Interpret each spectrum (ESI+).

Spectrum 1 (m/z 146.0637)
1) 58.0656 | 4
2) 72.0809 | 100 <C4H10N+ (C2H2OS lost)>
3) 75.0917 | 6
4) 84.0809 | 2
5) 112.1122 | 24
6) 129.1390 | 10
Ion C6H12NOS+, likely [M+H]+ of C6H11NOS; structure open. It comes off at 623 s. Energy setting: 30.
Ranked candidates for C6H11NOS [M+H]+: 2-propan-2-yl-1,3-thiazolidin-4-one, CC(C)C1NC(=O)CS1 0.12; 6,6-dimethylthiomorpholin-3-one, CC1(C)CNC(=O)CS1 0.05; 2-propyl-1,3-thiazolidin-4-one, CCCC1NC(=O)CS1 0.04; not listed 0.79

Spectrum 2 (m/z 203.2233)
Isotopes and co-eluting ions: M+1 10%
1) 58.0655 | 3 <C3H8N+>
2) 72.0809 | 6 <C4H10N+>
3) 84.0809 | 5 <C5H10N+>
4) 112.1122 | 61
5) 115.1233 | 2
6) 129.1387 | 100 <C7H17N2+ (C3H10N2 lost)>
7) 132.1498 | 2
8) 186.1971 | 1
9) 203.2233 | 29 <precursor>
Spermine, C10H26N4, [M+H]+, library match (level 2). SMILES NCCCNCCCCNCCCN. It comes off at 624 s. Energy setting: 30.

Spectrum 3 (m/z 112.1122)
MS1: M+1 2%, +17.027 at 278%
1) 70.0654 | 2 <C4H8N+ (C3H6 lost)>
2) 84.0116 | 1
3) 84.0810 | 38 <C5H10N+ (C2H4 lost)>
4) 88.9903 | 2
5) 102.0219 | 3
6) 107.0011 | 4
7) 112.1122 | 100 <precursor>
The ion is C7H14N+. May be an in-source fragment. It comes off at 624 s. Energy setting: 30.

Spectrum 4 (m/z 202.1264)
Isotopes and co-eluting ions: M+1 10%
1) 58.0653 | 1
2) 65.0058 | 8
3) 72.0808 | 1
4) 79.0544 | 5 <C6H7+>
5) 81.0698 | 4 <C6H9+>
6) 82.0653 | 5 <C5H8N+>
7) 84.0806 | 1
8) 93.0699 | 13 <C7H9+>
9) 95.0855 | 4 <C7H11+>
10) 96.0809 | 6 <C6H10N+>
11) 97.1010 | 1
12) 121.1013 | 7 <C9H13+ (CH7NOS lost)>
13) 138.1279 | 36 <C9H16N+ (CH4OS lost)>
14) 202.1262 | 100 <precursor>
[M+H]+, C10H19NOS, CS(=O)CCCCCCCCC#N, 9-methanesulfinylnonanenitrile [level 2]. It comes off at 624 s. Energy setting: 30.

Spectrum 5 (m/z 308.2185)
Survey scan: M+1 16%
1) 72.0809 | 16 <C4H10N+>
2) 84.0810 | 14 <C5H10N+>
3) 98.0965 | 5 <C6H12N+>
4) 112.1124 | 22 <C7H14N+>
5) 129.1389 | 26 <C7H17N2+>
6) 146.1653 | 6 <C7H20N3+>
7) 185.1287 | 6
8) 198.1134 | 5 <C10H16NO3+>
9) 203.1392 | 5 <C9H19N2O3+>
10) 216.1228 | 17 <C10H18NO4+ (C3H12N2O lost)>
11) 234.1340 | 13 <C10H20NO5+ (C3H10N2 lost)>
12) 272.1968 | 12 <C13H26N3O3+ (2 H2O lost)>
13) 290.2086 | 8 <C13H28N3O4+ (H2O lost)>
14) 308.2183 | 100 <precursor>
Ion C13H30N3O5+, likely [M+H]+ of C13H29N3O5; structure open. Likely class: Organooxygen compounds. It comes off at 625 s. Energy setting: 30.

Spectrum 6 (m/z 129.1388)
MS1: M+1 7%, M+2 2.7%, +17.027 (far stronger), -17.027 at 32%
1) 58.0654 | 13 <C3H8N+ (C4H9N lost)>
2) 61.0109 | 5
3) 72.0808 | 6 <C4H10N+ (C3H7N lost)>
4) 84.0809 | 25 <C5H10N+ (C2H7N lost)>
5) 112.1122 | 100 <C7H14N+ (NH3 lost)>
6) 129.1388 | 54 <precursor>
The ion is C7H17N2+. Likely class: Organonitrogen compounds. May be an in-source fragment. It comes off at 626 s. Energy setting: 30.

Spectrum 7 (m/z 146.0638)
1) 58.0655 | 4
2) 72.0809 | 100 <C4H10N+ (C2H2OS lost)>
3) 75.0918 | 3
4) 84.0812 | 4
5) 112.1124 | 25
6) 129.1388 | 11
7) 146.0639 | 2 <precursor>
Ion C6H12NOS+, likely [M+H]+ of C6H11NOS; structure open. It comes off at 626 s. Energy setting: 30.
Ranked candidates for C6H11NOS [M+H]+: 2-propan-2-yl-1,3-thiazolidin-4-one, CC(C)C1NC(=O)CS1 0.12; 6,6-dimethylthiomorpholin-3-one, CC1(C)CNC(=O)CS1 0.05; 2-propyl-1,3-thiazolidin-4-one, CCCC1NC(=O)CS1 0.04; not listed 0.79

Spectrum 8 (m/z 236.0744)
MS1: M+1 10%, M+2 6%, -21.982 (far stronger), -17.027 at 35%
1) 84.9598 | 10
2) 95.0490 | 9 <C6H7O+>
3) 141.0005 | 18 <C6H5O2S+ (C6H9N lost)>
4) 208.9824 | 5
5) 219.0478 | 100 <C12H11O2S+ (NH3 lost)>
Best structure, with high confidence: Diphenylsulfone, O=S(=O)(c1ccccc1)c1ccccc1 (C12H10O2S, [M+NH4]+). It comes off at 627 s. Energy setting: 30.
Ranked candidates for C12H10O2S [M+NH4]+: Diphenylsulfone, O=S(=O)(c1ccccc1)c1ccccc1 0.95; not listed 0.05

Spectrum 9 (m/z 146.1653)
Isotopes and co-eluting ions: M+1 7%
1) 58.0657 | 6 <C3H8N+ (C4H12N2 lost)>
2) 72.0809 | 100 <C4H10N+ (C3H10N2 lost)>
3) 75.0919 | 5 <C3H11N2+ (C4H9N lost)>
4) 84.0808 | 3
5) 107.0500 | 3
6) 112.1123 | 25
7) 129.1391 | 11 <C7H17N2+ (NH3 lost)>
8) 143.9596 | 3
9) 146.1656 | 5 <precursor>
[M+H]+ of spermidine (C7H19N3); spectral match. C(CCN)NCCCCN. It comes off at 627 s. Energy setting: 30.

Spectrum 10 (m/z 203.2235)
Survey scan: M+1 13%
1) 58.0655 | 4 <C3H8N+>
2) 72.0809 | 5 <C4H10N+>
3) 84.0810 | 5 <C5H10N+>
4) 112.1122 | 62
5) 115.1230 | 2
6) 129.1161 | 1
7) 129.1387 | 100 <C7H17N2+ (C3H10N2 lost)>
8) 132.1497 | 2
9) 203.2234 | 28 <precursor>
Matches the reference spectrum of Spermine. Formula C10H26N4, ion [M+H]+, structure NCCCNCCCCNCCCN. Compound class: Organonitrogen compounds. It comes off at 627 s. Energy setting: 30.

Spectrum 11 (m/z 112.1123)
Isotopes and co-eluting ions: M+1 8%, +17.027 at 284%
1) 70.0654 | 1
2) 70.9800 | 1
3) 84.0809 | 37 <C5H10N+ (C2H4 lost)>
4) 88.9903 | 2
5) 102.0218 | 3
6) 107.0011 | 5
7) 112.1122 | 100 <precursor>
The ion is C7H14N+. May be an in-source fragment. It comes off at 627 s. Energy setting: 30.

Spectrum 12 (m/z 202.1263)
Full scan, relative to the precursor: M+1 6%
1) 65.0058 | 9
2) 67.0544 | 1
3) 79.0543 | 4 <C6H7+>
4) 81.0699 | 4 <C6H9+>
5) 82.0652 | 7 <C5H8N+>
6) 84.0808 | 2
7) 93.0700 | 14 <C7H9+>
8) 95.0855 | 4 <C7H11+>
9) 96.0808 | 5 <C6H10N+>
10) 97.1010 | 2
11) 121.1013 | 9 <C9H13+ (CH7NOS lost)>
12) 128.1063 | 1
13) 138.1279 | 36 <C9H16N+ (CH4OS lost)>
14) 202.1263 | 100 <precursor>
[M+H]+ of 9-methanesulfinylnonanenitrile (C10H19NOS); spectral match. CS(=O)CCCCCCCCC#N. Compound class: Sulfoxides. It comes off at 628 s. Energy setting: 30.

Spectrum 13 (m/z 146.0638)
1) 52.8935 | 2
2) 55.0545 | 2
3) 72.0809 | 100 <C4H10N+ (C2H2OS lost)>
4) 75.0919 | 7
5) 112.1121 | 26
6) 123.0070 | 2
7) 129.1384 | 9
Ion C6H12NOS+, likely [M+H]+ of C6H11NOS; structure open. It comes off at 629 s. Energy setting: 30.
Ranked candidates for C6H11NOS [M+H]+: 2-propan-2-yl-1,3-thiazolidin-4-one, CC(C)C1NC(=O)CS1 0.12; 6,6-dimethylthiomorpholin-3-one, CC1(C)CNC(=O)CS1 0.05; 2-propyl-1,3-thiazolidin-4-one, CCCC1NC(=O)CS1 0.04; not listed 0.79

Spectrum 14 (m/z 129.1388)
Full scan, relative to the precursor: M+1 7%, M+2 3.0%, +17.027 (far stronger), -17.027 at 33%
1) 58.0655 | 15 <C3H8N+ (C4H9N lost)>
2) 61.0109 | 7
3) 69.9549 | 1
4) 72.0810 | 7 <C4H10N+ (C3H7N lost)>
5) 84.0445 | 1
6) 84.0810 | 30 <C5H10N+ (C2H7N lost)>
7) 112.1122 | 100 <C7H14N+ (NH3 lost)>
8) 129.1387 | 56 <precursor>
The ion is C7H17N2+. May be an in-source fragment. It comes off at 629 s. Energy setting: 30.

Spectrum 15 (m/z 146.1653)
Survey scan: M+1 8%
1) 58.0654 | 3 <C3H8N+ (C4H12N2 lost)>
2) 72.0809 | 100 <C4H10N+ (C3H10N2 lost)>
3) 75.0917 | 4 <C3H11N2+ (C4H9N lost)>
4) 112.1124 | 26
5) 129.1390 | 14 <C7H17N2+ (NH3 lost)>
6) 146.1648 | 12 <precursor>
[M+H]+, C7H19N3, NCCCCNCCCN, spermidine [level 2]. It comes off at 630 s. Energy setting: 30.

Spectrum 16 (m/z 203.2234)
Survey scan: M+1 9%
1) 58.0655 | 4 <C3H8N+>
2) 72.0809 | 5 <C4H10N+>
3) 84.0809 | 4 <C5H10N+>
4) 112.1122 | 60
5) 115.1233 | 2
6) 129.1387 | 100 <C7H17N2+ (C3H10N2 lost)>
7) 132.1497 | 1
8) 139.1314 | 1
9) 203.2233 | 25 <precursor>
[M+H]+ of Spermine (C10H26N4); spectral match. NCCCNCCCCNCCCN. It comes off at 631 s. Energy setting: 30.

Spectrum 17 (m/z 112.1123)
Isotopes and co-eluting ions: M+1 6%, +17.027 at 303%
1) 57.8908 | 1
2) 70.0653 | 3 <C4H8N+ (C3H6 lost)>
3) 70.9800 | 1
4) 84.0809 | 35 <C5H10N+ (C2H4 lost)>
5) 88.9904 | 3
6) 102.0222 | 4
7) 107.0010 | 6
8) 112.1122 | 100 <precursor>
The ion is C7H14N+. May be an in-source fragment. It comes off at 631 s. Energy setting: 30.

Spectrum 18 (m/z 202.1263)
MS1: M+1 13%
1) 58.0653 | 1
2) 65.0057 | 6
3) 67.0543 | 1
4) 72.0808 | 1
5) 79.0542 | 3 <C6H7+>
6) 81.0698 | 3 <C6H9+>
7) 82.0650 | 5 <C5H8N+>
8) 84.0810 | 1
9) 93.0701 | 14 <C7H9+>
10) 95.0856 | 4 <C7H11+>
11) 96.0807 | 4 <C6H10N+>
12) 121.1012 | 8 <C9H13+ (CH7NOS lost)>
13) 138.1279 | 36 <C9H16N+ (CH4OS lost)>
14) 202.1263 | 100 <precursor>
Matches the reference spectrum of 9-methanesulfinylnonanenitrile. Formula C10H19NOS, ion [M+H]+, structure CS(=O)CCCCCCCCC#N. It comes off at 631 s. Energy setting: 30.

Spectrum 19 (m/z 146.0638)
1) 55.0546 | 2
2) 58.0654 | 5 <C3H8N+ (C3H4OS lost)>
3) 61.0110 | 2
4) 72.0809 | 100 <C4H10N+ (C2H2OS lost)>
5) 75.0917 | 7
6) 82.0651 | 2
7) 84.0811 | 2
8) 112.1120 | 27
9) 129.1388 | 12
10) 146.0631 | 3 <precursor>
Ion C6H12NOS+, likely [M+H]+ of C6H11NOS; structure open. It comes off at 633 s. Energy setting: 30.
Ranked candidates for C6H11NOS [M+H]+: 2-propan-2-yl-1,3-thiazolidin-4-one, CC(C)C1NC(=O)CS1 0.12; 6,6-dimethylthiomorpholin-3-one, CC1(C)CNC(=O)CS1 0.05; 2-propyl-1,3-thiazolidin-4-one, CCCC1NC(=O)CS1 0.04; not listed 0.79

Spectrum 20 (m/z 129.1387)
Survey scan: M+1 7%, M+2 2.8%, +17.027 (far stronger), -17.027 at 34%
1) 58.0655 | 13 <C3H8N+ (C4H9N lost)>
2) 61.0110 | 7
3) 72.0810 | 5 <C4H10N+ (C3H7N lost)>
4) 84.0810 | 24 <C5H10N+ (C2H7N lost)>
5) 112.1122 | 100 <C7H14N+ (NH3 lost)>
6) 129.1387 | 52 <precursor>
The ion is C7H17N2+. Likely class: Organonitrogen compounds. May be an in-source fragment. It comes off at 633 s. Energy setting: 30.

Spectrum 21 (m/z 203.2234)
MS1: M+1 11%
1) 58.0654 | 4 <C3H8N+>
2) 72.0809 | 5 <C4H10N+>
3) 84.0809 | 5 <C5H10N+>
4) 112.1122 | 65
5) 115.1231 | 2
6) 129.1387 | 100 <C7H17N2+ (C3H10N2 lost)>
7) 132.1498 | 1
8) 139.1313 | 1
9) 203.2234 | 23 <precursor>
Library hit: Spermine; C10H26N4; [M+H]+; NCCCNCCCCNCCCN. It comes off at 634 s. Energy setting: 30.

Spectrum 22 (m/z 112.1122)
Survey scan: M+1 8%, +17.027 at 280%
1) 70.0652 | 2 <C4H8N+ (C3H6 lost)>
2) 84.0809 | 39 <C5H10N+ (C2H4 lost)>
3) 88.9905 | 1
4) 102.0221 | 3
5) 107.0011 | 5
6) 112.1122 | 100 <precursor>
The ion is C7H14N+. May be an in-source fragment. It comes off at 635 s. Energy setting: 30.

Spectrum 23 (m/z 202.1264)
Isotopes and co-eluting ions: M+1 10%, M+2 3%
1) 58.0655 | 1
2) 65.0059 | 8
3) 67.0543 | 1
4) 72.0808 | 1
5) 79.0543 | 5 <C6H7+>
6) 81.0700 | 4 <C6H9+>
7) 82.0654 | 6 <C5H8N+>
8) 93.0701 | 14 <C7H9+>
9) 95.0858 | 5 <C7H11+>
10) 96.0807 | 5 <C6H10N+>
11) 97.1012 | 1
12) 121.1014 | 8 <C9H13+ (CH7NOS lost)>
13) 138.1280 | 43 <C9H16N+ (CH4OS lost)>
14) 202.1263 | 100 <precursor>
Putatively 9-methanesulfinylnonanenitrile (C10H19NOS, [M+H]+): CS(=O)CCCCCCCCC#N. Compound class: Sulfoxides. It comes off at 635 s. Energy setting: 30.

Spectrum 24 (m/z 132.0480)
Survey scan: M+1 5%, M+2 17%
1) 53.0774 | 19
2) 56.0448 | 19
3) 61.0110 | 100 <C2H5S+ (C3H5NO lost)>
4) 86.0969 | 23
The ion is C5H10NOS+. It comes off at 636 s. Energy setting: 30.

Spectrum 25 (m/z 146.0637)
1) 55.0545 | 2
2) 58.0655 | 6 <C3H8N+ (C3H4OS lost)>
3) 72.0810 | 100 <C4H10N+ (C2H2OS lost)>
4) 75.0918 | 3
5) 84.0809 | 3
6) 97.9879 | 2
7) 98.0604 | 2
8) 112.1123 | 26
9) 127.0947 | 1
10) 129.1384 | 11
11) 146.0639 | 3 <precursor>
Ion C6H12NOS+, likely [M+H]+ of C6H11NOS; structure open. It comes off at 636 s. Energy setting: 30.
Ranked candidates for C6H11NOS [M+H]+: 2-propan-2-yl-1,3-thiazolidin-4-one, CC(C)C1NC(=O)CS1 0.12; 6,6-dimethylthiomorpholin-3-one, CC1(C)CNC(=O)CS1 0.05; 2-propyl-1,3-thiazolidin-4-one, CCCC1NC(=O)CS1 0.04; not listed 0.79

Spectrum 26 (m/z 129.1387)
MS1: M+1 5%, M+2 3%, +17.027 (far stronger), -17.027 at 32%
1) 58.0654 | 14 <C3H8N+ (C4H9N lost)>
2) 61.0110 | 9
3) 72.0810 | 6 <C4H10N+ (C3H7N lost)>
4) 81.0336 | 1
5) 84.0809 | 29 <C5H10N+ (C2H7N lost)>
6) 112.1122 | 100 <C7H14N+ (NH3 lost)>
7) 129.1387 | 52 <precursor>
The ion is C7H17N2+. Likely class: Organonitrogen compounds. May be an in-source fragment. It comes off at 636 s. Energy setting: 30.

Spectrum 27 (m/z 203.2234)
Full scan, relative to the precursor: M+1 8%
1) 58.0654 | 4 <C3H8N+>
2) 72.0809 | 5 <C4H10N+>
3) 84.0809 | 4 <C5H10N+>
4) 112.1122 | 59
5) 115.1232 | 2
6) 129.1387 | 100 <C7H17N2+ (C3H10N2 lost)>
7) 132.1497 | 1
8) 139.1313 | 2
9) 203.2233 | 28 <precursor>
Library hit: Spermine; C10H26N4; [M+H]+; C(N)CCNCCCCNCCCN. Class: Organic nitrogen compounds / Organonitrogen compounds. It comes off at 638 s. Energy setting: 30.

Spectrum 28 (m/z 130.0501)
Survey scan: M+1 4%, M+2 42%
1) 57.0703 | 3
2) 74.0966 | 6
3) 84.0446 | 100 <C4H6NO+ (CH2O2 lost)>
4) 84.9598 | 8
5) 85.0843 | 2
6) 88.9528 | 10
7) 113.1157 | 21
8) 130.0500 | 19 <precursor>
The ion is C5H8NO3+. Likely class: Carboxylic acids and derivatives. It comes off at 638 s. Energy setting: 30.
Ranked candidates: glutamic acid, NC(CCC(=O)O)C(=O)O as [M+H-H2O]+ 0.30; Pyroglutamic acid, O=C1CCC(C(=O)O)N1 as [M+H]+ 0.18; 4-hydroxy-2,3-dihydro-1H-pyrrole-2-carboxylic acid, O=C(O)C1CC(O)=CN1 as [M+H]+ 0.06; 1-formylazetidine-2-carboxylic acid, O=CN1CCC1C(=O)O as [M+H]+ 0.03; not listed 0.43

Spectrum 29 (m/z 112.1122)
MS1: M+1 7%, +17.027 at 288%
1) 64.9431 | 1
2) 70.0652 | 3 <C4H8N+ (C3H6 lost)>
3) 84.0809 | 40 <C5H10N+ (C2H4 lost)>
4) 88.9905 | 1
5) 95.0606 | 1
6) 102.0221 | 3
7) 107.0009 | 4
8) 112.1122 | 100 <precursor>
The ion is C7H14N+. May be an in-source fragment. It comes off at 638 s. Energy setting: 30.

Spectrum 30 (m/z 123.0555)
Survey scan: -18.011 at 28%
1) 71.0119 | 1
2) 75.9339 | 2
3) 80.0495 | 11 <C5H6N+ (HNCO lost)>
4) 96.0446 | 4 <C5H6NO+ (HCN lost)>
5) 123.0555 | 100 <precursor>
Ion C6H7N2O+, likely [M+H]+ of C6H6N2O; structure open. It comes off at 638 s. Energy setting: 30.
Ranked candidates for C6H6N2O [M+H]+: Nicotinamide, NC(=O)c1cccnc1 0.48; Isonicotinamide, NC(=O)c1ccncc1 0.34; not listed 0.18

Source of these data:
Source: Arabidopsis thaliana
Acquired on: Thermo Q Exactive HF hybrid Orbitrap
Material: plant tissue
Method: HILIC amide, positive mode
Study: Arabidopsis Nit1 knockout metabolomics
Accession: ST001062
